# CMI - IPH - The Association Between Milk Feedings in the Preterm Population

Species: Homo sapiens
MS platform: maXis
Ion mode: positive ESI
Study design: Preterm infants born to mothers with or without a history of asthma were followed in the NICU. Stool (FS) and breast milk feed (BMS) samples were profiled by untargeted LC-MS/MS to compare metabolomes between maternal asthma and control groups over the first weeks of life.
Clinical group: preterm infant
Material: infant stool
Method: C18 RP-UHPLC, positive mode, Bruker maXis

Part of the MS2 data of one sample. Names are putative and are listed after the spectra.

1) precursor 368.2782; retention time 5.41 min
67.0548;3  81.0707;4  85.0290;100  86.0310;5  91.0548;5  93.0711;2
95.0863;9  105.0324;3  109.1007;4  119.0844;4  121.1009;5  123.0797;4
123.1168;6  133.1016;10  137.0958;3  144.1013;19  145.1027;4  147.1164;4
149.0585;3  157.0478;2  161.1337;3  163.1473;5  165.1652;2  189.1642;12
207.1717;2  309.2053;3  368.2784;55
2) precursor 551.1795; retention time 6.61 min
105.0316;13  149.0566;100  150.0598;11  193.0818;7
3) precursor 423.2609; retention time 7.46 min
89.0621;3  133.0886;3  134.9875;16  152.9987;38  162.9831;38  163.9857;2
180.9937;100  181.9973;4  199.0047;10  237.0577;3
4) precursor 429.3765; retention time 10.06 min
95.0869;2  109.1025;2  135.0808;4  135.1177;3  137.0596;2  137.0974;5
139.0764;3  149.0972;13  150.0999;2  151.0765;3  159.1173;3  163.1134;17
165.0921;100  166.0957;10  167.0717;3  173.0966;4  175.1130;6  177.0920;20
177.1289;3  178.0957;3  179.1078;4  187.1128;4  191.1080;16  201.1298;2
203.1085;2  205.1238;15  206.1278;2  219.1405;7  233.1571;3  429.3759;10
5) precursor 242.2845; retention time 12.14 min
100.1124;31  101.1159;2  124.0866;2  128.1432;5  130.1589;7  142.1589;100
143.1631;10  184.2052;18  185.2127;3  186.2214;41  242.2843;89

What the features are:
1 (368.2782): Lipid: CAR 14:2 (C21H37NO4, [M+H]+).
Peaks:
  81.0707 C6H9+
  85.0290 C4H5O2+
  91.0548 C7H7+
  95.0863 C7H11+
  121.1009 C9H13+
  123.1168 C9H15+
  133.1016 C10H13+
  144.1013 C7H14NO2+
  189.1642 C14H21+ (C7H17NO4 lost)
  368.2784 C21H38NO4+ (precursor)
2 (551.1795): Formula only (level 4): C22H24F2N8O7, [M+H]+.
Peaks:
  105.0316 C5H3N3+•
3 (423.2609): No confident match or formula.
4 (429.3765): The ion is C29H49O2+. Likely class: Prenol lipids. Confidence 0.99.
Peaks:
  135.0808 C9H11O+
  137.0974 C9H13O+
  149.0972 C10H13O+
  163.1134 C11H15O+
  165.0921 C10H13O2+
  173.0966 C12H13O+
  175.1130 C12H15O+
  177.0920 C11H13O2+
  191.1080 C12H15O2+
  205.1238 C13H17O2+
  429.3759 C29H49O2+ (precursor)
Possible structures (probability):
  Cc1c(C)c2c(c(C)c1O)C=CC(C)(CCCC(C)CCCC(C)CCCC(C)C)O2 as [M+H]+ (0.12)
  Tocopherylquinone, CC1=C(C)C(=O)C(CCC(C)(O)CCCC(C)CCCC(C)CCCC(C)C)=C(C)C1=O as [M+H-H2O]+ (0.09)
  Cc1c(C)c2c(c(C)c1O)CCC(C)(CCCC(C)CCCC(C)CCCC(C)(C)O)O2 as [M+H-H2O]+ (0.04)
  13-hydroxy-alpha-tocopherol, Cc1c(C)c2c(c(C)c1O)CCC(C)(CCCC(C)CCCC(C)CCCC(C)CO)O2 as [M+H-H2O]+ (0.03)
  other (0.72)
5 (242.2845): Best structure, with high confidence: Tetrabutylammonium, CCCC[N+](CCCC)(CCCC)CCCC (C16H36N, [M]+). Confidence 0.97.
Peaks:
  100.1124 C6H14N+ (C10H22 lost)
  128.1432 C8H18N+ (C8H18 lost)
  130.1589 C8H20N+ (C8H16 lost)
  142.1589 C9H20N+ (C7H16 lost)
  186.2214 C12H28N+ (C4H8 lost)
  242.2843 C16H36N+ (precursor)
Possible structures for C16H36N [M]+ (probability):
  Tetrabutylammonium, CCCC[N+](CCCC)(CCCC)CCCC (0.97)
  other (0.03)
